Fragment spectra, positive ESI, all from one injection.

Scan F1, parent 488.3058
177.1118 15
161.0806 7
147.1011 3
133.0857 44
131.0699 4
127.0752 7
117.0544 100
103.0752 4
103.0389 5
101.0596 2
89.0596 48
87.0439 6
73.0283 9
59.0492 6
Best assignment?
C21H46NO11+; most likely C21H42O11 as [M+NH4]+. No structure assigned. Likely class: Carboxylic acids and derivatives. (p = 0.98). Retention 14.1 min.
Peak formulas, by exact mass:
- 177.1118 = C8H17O4+
- 161.0806 = C7H13O4+
- 133.0857 = C6H13O3+
- 131.0699 = C6H11O3+
- 127.0752 = C7H11O2+
- 117.0544 = C5H9O3+
- 103.0389 = C4H7O3+
- 89.0596 = C4H9O2+
- 87.0439 = C4H7O2+
- 73.0283 = C3H5O2+
- 59.0492 = C3H7O+
Candidates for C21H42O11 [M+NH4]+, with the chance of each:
- 40% CCOCCOCCOCCOCCOCCOCCOCCOCCOCC(=O)OC
- 25% CCOC(=O)CCOCCOCCOCCOCCOCCOCCOCCOCCO
- 35% other

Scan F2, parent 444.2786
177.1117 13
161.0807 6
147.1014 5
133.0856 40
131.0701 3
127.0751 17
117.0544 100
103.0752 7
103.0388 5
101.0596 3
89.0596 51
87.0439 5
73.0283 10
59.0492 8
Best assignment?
C19H42NO10+; most likely C19H38O10 as [M+NH4]+. No structure assigned. Likely class: Carboxylic acids and derivatives. (p = 0.92). Retention 14.0 min.
Peak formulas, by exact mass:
- 177.1117 = C8H17O4+
- 161.0807 = C7H13O4+
- 147.1014 = C7H15O3+
- 133.0856 = C6H13O3+
- 127.0751 = C7H11O2+
- 117.0544 = C5H9O3+
- 103.0752 = C5H11O2+
- 103.0388 = C4H7O3+
- 89.0596 = C4H9O2+
- 87.0439 = C4H7O2+
- 73.0283 = C3H5O2+
- 59.0492 = C3H7O+
Candidates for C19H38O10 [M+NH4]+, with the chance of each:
- 30% CCOC(=O)CCOCCOCCOCCOCCOCCOCCOCCO
- 22% CCOCCOCCOCCOCCOCCOCCOCCOCC(=O)OC
- 48% other

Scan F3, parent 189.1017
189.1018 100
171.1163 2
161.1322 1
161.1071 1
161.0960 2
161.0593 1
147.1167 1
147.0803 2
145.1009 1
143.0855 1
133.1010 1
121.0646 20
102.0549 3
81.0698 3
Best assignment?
C11H13N2O+; most likely C11H12N2O as [M+H]+. No structure assigned. (p = 0.94). Retention 13.0 min.
Peak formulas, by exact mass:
- 189.1018 = C11H13N2O+ (precursor)
- 147.0803 = C10H11O+ loss of CH2N2
- 133.1010 = C10H13+ loss of CN2O
- 121.0646 = C8H9O+ loss of C3H4N2
- 81.0698 = C6H9+

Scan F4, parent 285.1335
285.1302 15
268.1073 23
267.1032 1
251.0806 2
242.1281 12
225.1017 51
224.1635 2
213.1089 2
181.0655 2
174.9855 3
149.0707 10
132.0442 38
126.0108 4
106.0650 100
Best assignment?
Best ion formula, uncertain: C15H17N4O2+. (p = 0.68). Retention 13.5 min.
Peak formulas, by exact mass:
- 268.1073 = C15H14N3O2+ loss of NH3
- 242.1281 = C14H16N3O+ loss of HNCO
- 225.1017 = C14H13N2O+ loss of CH4N2O
- 149.0707 = C8H9N2O+
- 132.0442 = C8H6NO+
- 106.0650 = C7H8N+
Candidates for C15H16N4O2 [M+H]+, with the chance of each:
- 34% NC(=O)Nc1ccc(Cc2ccc(NC(N)=O)cc2)cc1
- 66% other

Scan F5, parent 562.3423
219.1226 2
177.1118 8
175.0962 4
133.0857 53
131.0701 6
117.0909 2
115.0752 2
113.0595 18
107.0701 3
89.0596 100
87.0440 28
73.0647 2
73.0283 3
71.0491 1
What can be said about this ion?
C24H52NO13+; most likely C24H48O13 as [M+NH4]+. No structure assigned. (p = 0.94). Retention 13.5 min.
Peak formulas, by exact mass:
- 177.1118 = C8H17O4+
- 133.0857 = C6H13O3+
- 131.0701 = C6H11O3+
- 113.0595 = C6H9O2+
- 89.0596 = C4H9O2+
- 87.0440 = C4H7O2+
Candidates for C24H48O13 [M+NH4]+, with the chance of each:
- 40% COC(=O)CCOCCOCCOCCOCCOCCOCCOCCOCCOCCOCCO
- 4% O=C(O)CCCOCCOCCOCCOCCOCCOCCOCCOCCOCCOCCO (in silico)
- 56% other

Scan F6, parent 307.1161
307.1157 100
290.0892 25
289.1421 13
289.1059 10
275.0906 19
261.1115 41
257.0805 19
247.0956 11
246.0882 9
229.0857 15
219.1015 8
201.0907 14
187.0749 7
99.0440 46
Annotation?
Composition C16H19O6+; not identified further. (p = 0.99). Retention 14.4 min.
Peak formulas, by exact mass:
- 307.1157 = C16H19O6+ (precursor)
- 289.1059 = C16H17O5+ loss of H2O
- 275.0906 = C15H15O5+ loss of CH4O
- 261.1115 = C15H17O4+ loss of CH2O2
- 257.0805 = C15H13O4+ loss of CH6O2
- 247.0956 = C14H15O4+ loss of C2H4O2
- 246.0882 = C14H14O4+•
- 229.0857 = C14H13O3+ loss of C2H6O3
- 219.1015 = C13H15O3+ loss of C3H4O3
- 201.0907 = C13H13O2+
- 187.0749 = C12H11O2+
- 99.0440 = C5H7O2+

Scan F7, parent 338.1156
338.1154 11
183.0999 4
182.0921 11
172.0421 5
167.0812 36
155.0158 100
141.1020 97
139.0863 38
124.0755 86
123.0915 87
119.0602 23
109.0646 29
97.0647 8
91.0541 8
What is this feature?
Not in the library, but it fragments like Gliclazide (Cc1ccc(S(=O)(=O)NC(=O)NN2CC3CCCC3C2)cc1) offset by +13.9793 = +O -H2. 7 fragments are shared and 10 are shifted. Formula C15H19N3O4S, [M+H]+. The link is tentative. Retention 14.3 min.
Peak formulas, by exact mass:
- 338.1154 = C15H20N3O4S+ (precursor)
- 182.0921 = C8H12N3O2+
- 172.0421 = C7H10NO2S+
- 167.0812 = C8H11N2O2+
- 155.0158 = C7H7O2S+
- 141.1020 = C7H13N2O+
- 139.0863 = C7H11N2O+
- 124.0755 = C7H10NO+
- 119.0602 = C7H7N2+
- 109.0646 = C7H9O+
- 97.0647 = C6H9O+
- 91.0541 = C7H7+

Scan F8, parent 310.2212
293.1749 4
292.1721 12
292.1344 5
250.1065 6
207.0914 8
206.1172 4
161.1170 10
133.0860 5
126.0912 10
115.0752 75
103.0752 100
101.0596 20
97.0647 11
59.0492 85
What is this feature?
C14H32NO6+; most likely C14H28O6 as [M+NH4]+. No structure assigned. Likely class: Organooxygen compounds. (p = 0.93). Retention 13.8 min.
Peak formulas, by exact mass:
- 161.1170 = C8H17O3+
- 133.0860 = C6H13O3+
- 115.0752 = C6H11O2+
- 103.0752 = C5H11O2+
- 101.0596 = C5H9O2+
- 97.0647 = C6H9O+
- 59.0492 = C3H7O+

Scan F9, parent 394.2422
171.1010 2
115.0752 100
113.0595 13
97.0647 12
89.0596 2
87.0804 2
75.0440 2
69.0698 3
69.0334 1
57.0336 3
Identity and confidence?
C18H36NO8+; most likely C18H32O8 as [M+NH4]+. No structure assigned. (p = 0.99). Retention 13.2 min.
Peak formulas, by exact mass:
- 115.0752 = C6H11O2+
- 113.0595 = C6H9O2+
- 97.0647 = C6H9O+
Candidates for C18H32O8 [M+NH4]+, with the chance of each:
- 11% CC1OC(OC2CCC(OC3C(O)CC(O)OC3C)OC2C)CCC1O
- 89% other

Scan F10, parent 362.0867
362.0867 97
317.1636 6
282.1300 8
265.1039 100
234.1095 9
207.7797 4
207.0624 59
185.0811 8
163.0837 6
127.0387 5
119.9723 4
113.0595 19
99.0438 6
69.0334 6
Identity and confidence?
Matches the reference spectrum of topiramate. Formula C12H21NO8S, ion [M+Na]+, structure CC1(C)OC2COC3(COS(N)(=O)=O)OC(C)(C)OC3C2O1. Stereochemistry is not determined. Belongs to Dioxolopyrans. Retention 14.3 min.
Peak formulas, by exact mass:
- 362.0867 = C12H21NNaO8S+ (precursor)
- 282.1300 = C12H21NNaO5+ loss of SO3
- 265.1039 = C12H18NaO5+ loss of H3NO3S
- 207.0624 = C9H12NaO4+
- 185.0811 = C9H13O4+
- 127.0387 = C6H7O3+
- 113.0595 = C6H9O2+
- 99.0438 = C5H7O2+
- 69.0334 = C4H5O+

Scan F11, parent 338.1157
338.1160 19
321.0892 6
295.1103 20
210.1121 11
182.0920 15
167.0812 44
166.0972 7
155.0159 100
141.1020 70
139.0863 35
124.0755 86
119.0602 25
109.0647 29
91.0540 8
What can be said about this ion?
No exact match. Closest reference: Gliclazide, Cc1ccc(S(=O)(=O)NC(=O)NN2CC3CCCC3C2)cc1 ([M+H]+ 324.1376), shifted by +13.9793 (+O -H2). (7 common, 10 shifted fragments) So [M+H]+ of C15H19N3O4S. Probably CH2 oxidized to a carbonyl; the site is not known. The scaffold is a hypothesis. Retention 13.9 min.
Peak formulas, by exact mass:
- 338.1160 = C15H20N3O4S+ (precursor)
- 182.0920 = C8H12N3O2+
- 167.0812 = C8H11N2O2+
- 166.0972 = C8H12N3O+
- 155.0159 = C7H7O2S+
- 141.1020 = C7H13N2O+
- 139.0863 = C7H11N2O+
- 124.0755 = C7H10NO+
- 119.0602 = C7H7N2+
- 109.0647 = C7H9O+
- 91.0540 = C7H7+

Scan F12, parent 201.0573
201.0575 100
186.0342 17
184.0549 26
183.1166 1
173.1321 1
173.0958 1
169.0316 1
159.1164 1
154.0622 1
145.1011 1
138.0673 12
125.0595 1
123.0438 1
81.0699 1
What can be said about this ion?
C9H13O3S+; most likely C9H12O3S as [M+H]+. No structure assigned. (p = 0.98). Retention 13.8 min.
Peak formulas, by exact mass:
- 201.0575 = C9H13O3S+ (precursor)
- 186.0342 = C8H10O3S+•
- 184.0549 = C9H12O2S+•
- 169.0316 = C8H9O2S+ loss of CH4O
- 138.0673 = C8H10O2+•

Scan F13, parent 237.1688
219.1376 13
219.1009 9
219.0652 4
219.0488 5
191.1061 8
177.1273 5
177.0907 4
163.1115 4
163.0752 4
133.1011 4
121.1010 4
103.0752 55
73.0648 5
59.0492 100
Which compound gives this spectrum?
C11H25O5+; most likely C11H24O5 as [M+H]+. No structure assigned. Likely class: Organooxygen compounds. (p = 0.93). Retention 12.9 min.
Peak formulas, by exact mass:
- 121.1010 = C9H13+
- 103.0752 = C5H11O2+
- 73.0648 = C4H9O+
- 59.0492 = C3H7O+

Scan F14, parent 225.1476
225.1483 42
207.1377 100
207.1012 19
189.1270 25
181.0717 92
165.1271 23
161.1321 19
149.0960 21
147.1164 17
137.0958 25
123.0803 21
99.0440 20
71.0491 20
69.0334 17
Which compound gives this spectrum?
C13H21O3+; most likely C13H20O3 as [M+H]+. No structure assigned. (p = 0.92). Retention 14.1 min.
Peak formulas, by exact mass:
- 225.1483 = C13H21O3+ (precursor)
- 207.1377 = C13H19O2+ loss of H2O
- 189.1270 = C13H17O+ loss of 2 H2O
- 165.1271 = C11H17O+ loss of C2H4O2
- 161.1321 = C12H17+ loss of CH2O2 + H2O
- 149.0960 = C10H13O+ loss of C3H8O2
- 147.1164 = C11H15+ loss of C2H6O3
- 137.0958 = C9H13O+ loss of C4H8O2
- 123.0803 = C8H11O+
- 99.0440 = C5H7O2+
- 71.0491 = C4H7O+
- 69.0334 = C4H5O+

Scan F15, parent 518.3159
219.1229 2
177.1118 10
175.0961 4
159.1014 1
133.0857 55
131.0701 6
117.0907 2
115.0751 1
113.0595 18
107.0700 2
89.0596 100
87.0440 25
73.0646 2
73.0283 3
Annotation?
C22H48NO12+; most likely C22H44O12 as [M+NH4]+. No structure assigned. (p = 0.96). Retention 13.3 min.
Peak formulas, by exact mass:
- 177.1118 = C8H17O4+
- 175.0961 = C8H15O4+
- 133.0857 = C6H13O3+
- 131.0701 = C6H11O3+
- 113.0595 = C6H9O2+
- 89.0596 = C4H9O2+
- 87.0440 = C4H7O2+
Candidates, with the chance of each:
- 10% COC(=O)CCOCCOCCOCCOCCOCCOCCOCCOCCOCCO as [M+NH4]+
- 7% OCCOCCOCCOCCOCCOC=COCCOCCOCCOCCOCCO as [M+NH4]+ (in silico)
- 3% NOCCOCCOCCOCCOCCOCCOCCOCCOCCOCCOCCO as [M+H]+
- 80% other

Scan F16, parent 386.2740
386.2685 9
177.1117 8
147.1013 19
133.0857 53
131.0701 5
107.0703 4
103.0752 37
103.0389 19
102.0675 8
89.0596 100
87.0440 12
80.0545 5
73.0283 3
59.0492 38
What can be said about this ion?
C17H40NO8+; most likely C17H36O8 as [M+NH4]+. No structure assigned. Likely class: Organooxygen compounds. (p = 0.97). Retention 13.7 min.
Peak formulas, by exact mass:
- 177.1117 = C8H17O4+
- 147.1013 = C7H15O3+
- 133.0857 = C6H13O3+
- 131.0701 = C6H11O3+
- 107.0703 = C4H11O3+
- 103.0752 = C5H11O2+
- 103.0389 = C4H7O3+
- 89.0596 = C4H9O2+
- 87.0440 = C4H7O2+
- 59.0492 = C3H7O+

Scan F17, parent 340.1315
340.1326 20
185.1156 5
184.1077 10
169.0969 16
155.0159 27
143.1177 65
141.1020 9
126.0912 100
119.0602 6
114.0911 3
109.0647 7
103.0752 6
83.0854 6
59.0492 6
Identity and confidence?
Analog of Gliclazide (Cc1ccc(S(=O)(=O)NC(=O)NN2CC3CCCC3C2)cc1); mass difference +15.9949, +O. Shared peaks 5, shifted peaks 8. Ion C15H22N3O4S+, neutral C15H21N3O4S. The link is tentative. Retention 14.4 min.
Peak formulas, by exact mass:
- 340.1326 = C15H22N3O4S+ (precursor)
- 184.1077 = C8H14N3O2+
- 169.0969 = C8H13N2O2+
- 155.0159 = C7H7O2S+
- 143.1177 = C7H15N2O+
- 141.1020 = C7H13N2O+
- 126.0912 = C7H12NO+
- 119.0602 = C7H7N2+
- 109.0647 = C7H9O+
- 83.0854 = C6H11+

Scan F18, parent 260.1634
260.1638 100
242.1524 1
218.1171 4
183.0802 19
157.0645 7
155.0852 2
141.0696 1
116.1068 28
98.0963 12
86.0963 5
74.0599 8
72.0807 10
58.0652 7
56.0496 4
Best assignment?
C16H22NO2+; most likely C16H21NO2 as [M+H]+. No structure assigned. Likely class: Naphthalenes. (p = 1.00). Retention 14.5 min.
Peak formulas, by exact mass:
- 260.1638 = C16H22NO2+ (precursor)
- 218.1171 = C13H16NO2+ loss of C3H6
- 183.0802 = C13H11O+ loss of C3H11NO
- 157.0645 = C11H9O+
- 155.0852 = C12H11+
- 116.1068 = C6H14NO+
- 98.0963 = C6H12N+
- 86.0963 = C5H12N+
- 74.0599 = C3H8NO+
- 72.0807 = C4H10N+
- 58.0652 = C3H8N+
- 56.0496 = C3H6N+

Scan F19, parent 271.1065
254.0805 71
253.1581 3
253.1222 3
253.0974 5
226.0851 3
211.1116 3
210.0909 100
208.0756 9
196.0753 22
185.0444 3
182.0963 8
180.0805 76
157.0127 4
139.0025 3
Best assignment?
[M+H]+ of C15H14N2O3. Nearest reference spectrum 10,11-Dihydro-10,11-dihydroxycarbamazepine, NC(=O)N1c2ccccc2C(O)C(O)c2ccccc21; the fit is partial, so an isomer is as likely. Compound class: Benzazepines. Retention 14.0 min.
Peak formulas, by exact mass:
- 254.0805 = C15H12NO3+ loss of NH3
- 253.0974 = C15H13N2O2+ loss of H2O
- 210.0909 = C14H12NO+ loss of CH3NO2
- 208.0756 = C14H10NO+ loss of CH5NO2
- 182.0963 = C13H12N+ loss of C2H3NO3
- 180.0805 = C13H10N+ loss of C2H5NO3

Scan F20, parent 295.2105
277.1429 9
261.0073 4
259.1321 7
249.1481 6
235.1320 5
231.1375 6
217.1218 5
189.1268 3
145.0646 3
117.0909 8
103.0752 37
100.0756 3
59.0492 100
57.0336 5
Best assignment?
C14H31O6+; most likely C14H30O6 as [M+H]+. No structure assigned. Likely class: Organooxygen compounds. (p = 0.96). Retention 14.2 min.
Peak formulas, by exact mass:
- 117.0909 = C6H13O2+
- 103.0752 = C5H11O2+
- 59.0492 = C3H7O+
- 57.0336 = C3H5O+
Candidates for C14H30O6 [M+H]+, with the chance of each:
- 13% CC(O)COC(C)COC(C)COC(C)COCCO (in silico)
- 87% other

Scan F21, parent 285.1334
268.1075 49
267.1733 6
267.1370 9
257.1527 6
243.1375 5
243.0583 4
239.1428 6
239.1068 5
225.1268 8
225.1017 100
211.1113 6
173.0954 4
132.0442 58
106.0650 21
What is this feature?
Best ion formula, uncertain: C15H17N4O2+. (p = 0.68). Retention 14.4 min.
Peak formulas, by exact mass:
- 268.1075 = C15H14N3O2+ loss of NH3
- 225.1017 = C14H13N2O+ loss of CH4N2O
- 173.0954 = C12H13O+
- 132.0442 = C8H6NO+
- 106.0650 = C7H8N+
Candidates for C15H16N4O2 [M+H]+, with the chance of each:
- 33% NC(=O)Nc1ccc(Cc2ccc(NC(N)=O)cc2)cc1
- 67% other

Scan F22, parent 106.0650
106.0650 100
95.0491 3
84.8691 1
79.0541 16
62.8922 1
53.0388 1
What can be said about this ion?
Composition C7H8N+; not identified further. (p = 0.99). Retention 14.1 min.
Peak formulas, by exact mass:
- 106.0650 = C7H8N+ (precursor)
- 79.0541 = C6H7+ loss of HCN
- 53.0388 = C4H5+ loss of C3H3N

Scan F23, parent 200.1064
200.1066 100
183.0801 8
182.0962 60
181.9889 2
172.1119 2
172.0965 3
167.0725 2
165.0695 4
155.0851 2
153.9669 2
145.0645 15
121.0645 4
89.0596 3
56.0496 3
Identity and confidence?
C13H14NO+; most likely C13H13NO as [M+H]+. No structure assigned. (p = 0.82). Retention 14.5 min.
Peak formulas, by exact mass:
- 200.1066 = C13H14NO+ (precursor)
- 183.0801 = C13H11O+ loss of NH3
- 182.0962 = C13H12N+ loss of H2O
- 165.0695 = C13H9+ loss of H2O + NH3
- 145.0645 = C10H9O+ loss of C3H5N
- 121.0645 = C8H9O+ loss of C5H5N
- 56.0496 = C3H6N+
Candidates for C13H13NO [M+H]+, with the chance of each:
- 34% 2-(1-oxo-3,4-dihydro-2H-naphthalen-2-yl)propanenitrile, CC(C#N)C1CCc2ccccc2C1=O
- 12% 3-(1-oxo-3,4-dihydro-2H-naphthalen-2-yl)propanenitrile, N#CCCC1CCc2ccccc2C1=O
- 5% N#CCC1CCCc2ccccc2C1=O
- 5% 3-(2-methyl-3-oxo-1H-inden-2-yl)propanenitrile, CC1(CCC#N)Cc2ccccc2C1=O
- 44% other

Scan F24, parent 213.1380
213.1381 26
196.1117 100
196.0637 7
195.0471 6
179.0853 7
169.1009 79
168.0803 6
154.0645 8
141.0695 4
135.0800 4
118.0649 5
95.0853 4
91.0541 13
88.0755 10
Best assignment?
C14H17N2+; most likely C14H16N2 as [M+H]+. No structure assigned. (p = 0.98). Retention 13.1 min.
Peak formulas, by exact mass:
- 213.1381 = C14H17N2+ (precursor)
- 196.1117 = C14H14N+ loss of NH3
- 169.1009 = C13H13+ loss of CH4N2
- 168.0803 = C12H10N+ loss of C2H7N
- 154.0645 = C11H8N+ loss of C3H9N
- 141.0695 = C11H9+ loss of C3H8N2
- 118.0649 = C8H8N+ loss of C6H9N
- 95.0853 = C7H11+
- 91.0541 = C7H7+
Candidates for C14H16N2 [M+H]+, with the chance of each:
- 33% 1,2-diphenylethane-1,2-diamine, NC(c1ccccc1)C(N)c1ccccc1
- 67% other

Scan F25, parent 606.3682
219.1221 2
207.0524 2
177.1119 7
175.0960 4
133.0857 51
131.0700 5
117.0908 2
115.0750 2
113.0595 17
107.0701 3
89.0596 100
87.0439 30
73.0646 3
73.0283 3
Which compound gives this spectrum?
C26H56NO14+; most likely C26H52O14 as [M+NH4]+. No structure assigned. (p = 0.98). Retention 13.7 min.
Peak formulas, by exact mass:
- 177.1119 = C8H17O4+
- 133.0857 = C6H13O3+
- 131.0700 = C6H11O3+
- 113.0595 = C6H9O2+
- 89.0596 = C4H9O2+
- 87.0439 = C4H7O2+
Candidates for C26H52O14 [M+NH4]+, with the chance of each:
- 27% COC(=O)CCOCCOCCOCCOCCOCCOCCOCCOCCOCCOCCOCCO
- 4% OCCOCCOCCOCCOCCOCCOC=COCCOCCOCCOCCOCCOCCO (in silico)
- 3% CC(=O)OCCOCCOCCOCCOCCOCCOCCOCCOCCOCCOCCOCCO (in silico)
- 66% other

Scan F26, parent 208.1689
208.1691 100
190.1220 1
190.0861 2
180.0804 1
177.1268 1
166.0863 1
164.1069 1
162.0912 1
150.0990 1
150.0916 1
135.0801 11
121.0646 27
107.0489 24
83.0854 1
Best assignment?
Composition C13H22NO+; not identified further. Likely class: Benzene and substituted derivatives. (p = 1.00). Retention 13.1 min.
Peak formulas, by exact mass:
- 208.1691 = C13H22NO+ (precursor)
- 135.0801 = C9H11O+ loss of C4H11N
- 121.0646 = C8H9O+ loss of C5H13N
- 107.0489 = C7H7O+

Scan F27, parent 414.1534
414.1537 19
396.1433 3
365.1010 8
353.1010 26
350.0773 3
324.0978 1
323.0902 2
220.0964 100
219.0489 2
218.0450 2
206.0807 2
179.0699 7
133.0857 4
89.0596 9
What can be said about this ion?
C22H23NO7, seen as [M+H]+. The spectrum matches Noscapine, COc1ccc2c(c1OC)C(=O)OC2C1c2c(cc3c(c2OC)OCO3)CCN1C (MSI level 2). A positional isomer or stereoisomer could give the same spectrum. Belongs to Alkaloids and derivatives / Phthalide isoquinolines. Retention 13.0 min.
Peak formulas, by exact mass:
- 414.1537 = C22H24NO7+ (precursor)
- 396.1433 = C22H22NO6+ loss of H2O
- 365.1010 = C21H17O6+ loss of CH7NO
- 353.1010 = C20H17O6+ loss of C2H7NO
- 323.0902 = C19H15O5+ loss of C3H9NO2
- 220.0964 = C12H14NO3+ from *C1c2c(cc3c(c2OC)OCO3)CCN1C
- 206.0807 = C11H12NO3+
- 179.0699 = C10H11O3+

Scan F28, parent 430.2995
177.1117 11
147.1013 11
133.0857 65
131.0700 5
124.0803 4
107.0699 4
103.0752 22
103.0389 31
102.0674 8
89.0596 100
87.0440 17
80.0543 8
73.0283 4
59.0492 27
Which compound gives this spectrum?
C19H44NO9+; most likely C19H40O9 as [M+NH4]+. No structure assigned. Likely class: Organooxygen compounds. (p = 0.97). Retention 14.0 min.
Peak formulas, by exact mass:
- 177.1117 = C8H17O4+
- 147.1013 = C7H15O3+
- 133.0857 = C6H13O3+
- 131.0700 = C6H11O3+
- 107.0699 = C4H11O3+
- 103.0752 = C5H11O2+
- 103.0389 = C4H7O3+
- 89.0596 = C4H9O2+
- 87.0440 = C4H7O2+
- 73.0283 = C3H5O2+
- 59.0492 = C3H7O+

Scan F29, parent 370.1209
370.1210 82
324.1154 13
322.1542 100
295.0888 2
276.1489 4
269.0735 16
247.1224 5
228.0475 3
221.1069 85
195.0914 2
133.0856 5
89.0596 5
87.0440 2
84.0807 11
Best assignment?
C19H20N3O3S+; most likely C19H19N3O3S as [M+H]+. No structure assigned. (p = 0.96). Retention 13.7 min.
Peak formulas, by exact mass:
- 370.1210 = C19H20N3O3S+ (precursor)
- 324.1154 = C18H18N3OS+ loss of CH2O2
- 322.1542 = C19H20N3O2+ loss of OS
- 276.1489 = C18H18N3+ loss of CH2O3S
- 269.0735 = C15H13N2OS+
- 247.1224 = C17H15N2+
- 221.1069 = C15H13N2+
- 84.0807 = C5H10N+
Candidates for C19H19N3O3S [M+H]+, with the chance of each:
- 22% O=C(O)CN1CCN(C2=Nc3ccccc3S(=O)c3ccccc32)CC1 (in silico)
- 78% other

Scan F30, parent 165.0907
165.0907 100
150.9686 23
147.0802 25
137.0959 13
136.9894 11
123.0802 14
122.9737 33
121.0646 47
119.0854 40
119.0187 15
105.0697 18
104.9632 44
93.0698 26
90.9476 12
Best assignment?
Composition C10H13O2+; not identified further. (p = 0.99). Retention 14.1 min.
Peak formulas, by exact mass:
- 165.0907 = C10H13O2+ (precursor)
- 147.0802 = C10H11O+ loss of H2O
- 137.0959 = C9H13O+ loss of CO
- 123.0802 = C8H11O+ loss of C2H2O
- 121.0646 = C8H9O+ loss of C2H4O
- 119.0854 = C9H11+ loss of CH2O2
- 105.0697 = C8H9+ loss of C2H4O2
- 93.0698 = C7H9+ loss of C3H4O2

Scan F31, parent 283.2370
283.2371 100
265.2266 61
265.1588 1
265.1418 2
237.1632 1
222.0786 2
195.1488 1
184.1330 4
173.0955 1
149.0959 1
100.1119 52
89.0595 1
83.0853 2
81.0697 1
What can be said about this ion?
Composition C16H31N2O2+; not identified further. (p = 0.99). Retention 14.3 min.
Peak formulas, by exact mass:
- 283.2371 = C16H31N2O2+ (precursor)
- 265.2266 = C16H29N2O+ loss of H2O
- 184.1330 = C10H18NO2+ loss of C6H13N
- 100.1119 = C6H14N+

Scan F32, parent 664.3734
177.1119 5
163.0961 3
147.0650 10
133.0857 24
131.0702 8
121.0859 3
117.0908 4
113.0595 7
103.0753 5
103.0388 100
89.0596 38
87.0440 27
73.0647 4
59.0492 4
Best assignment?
C28H58NO16+; most likely C28H54O16 as [M+NH4]+. No structure assigned. Likely class: Carboxylic acids and derivatives. (p = 0.97). Retention 13.8 min.
Peak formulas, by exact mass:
- 177.1119 = C8H17O4+
- 147.0650 = C6H11O4+
- 133.0857 = C6H13O3+
- 131.0702 = C6H11O3+
- 117.0908 = C6H13O2+
- 113.0595 = C6H9O2+
- 103.0753 = C5H11O2+
- 103.0388 = C4H7O3+
- 89.0596 = C4H9O2+
- 87.0440 = C4H7O2+
- 73.0647 = C4H9O+
Candidates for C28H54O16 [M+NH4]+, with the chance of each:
- 23% COC(=O)CCOCCOCCOCCOCCOCCOCCOCCOCCOCCOCCOCCOCC(=O)O
- 11% CC(=O)OCCOCCOCCOCCOCCOCCOCCOCCOCCOCCOCCOCCOCC(=O)O
- 9% COC(=O)COCCOCCOCCOCCOCCOCCOCCOCCOCCOCCOCCOCC(=O)OC
- 3% COC(=O)CCOCCOCCOCCOCCOCCOCCOCCOCCOCCOCCOCCOC(=O)OC (in silico)
- 54% other

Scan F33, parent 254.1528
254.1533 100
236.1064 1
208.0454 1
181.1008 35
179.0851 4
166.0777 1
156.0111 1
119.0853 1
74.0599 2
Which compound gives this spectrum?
Composition C17H20NO+; not identified further. (p = 1.00). Retention 13.6 min.
Peak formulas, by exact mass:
- 254.1533 = C17H20NO+ (precursor)
- 181.1008 = C14H13+ loss of C3H7NO
- 179.0851 = C14H11+ loss of C3H9NO
- 74.0599 = C3H8NO+

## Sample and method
Mass spectrometer: Q Exactive HF
Sample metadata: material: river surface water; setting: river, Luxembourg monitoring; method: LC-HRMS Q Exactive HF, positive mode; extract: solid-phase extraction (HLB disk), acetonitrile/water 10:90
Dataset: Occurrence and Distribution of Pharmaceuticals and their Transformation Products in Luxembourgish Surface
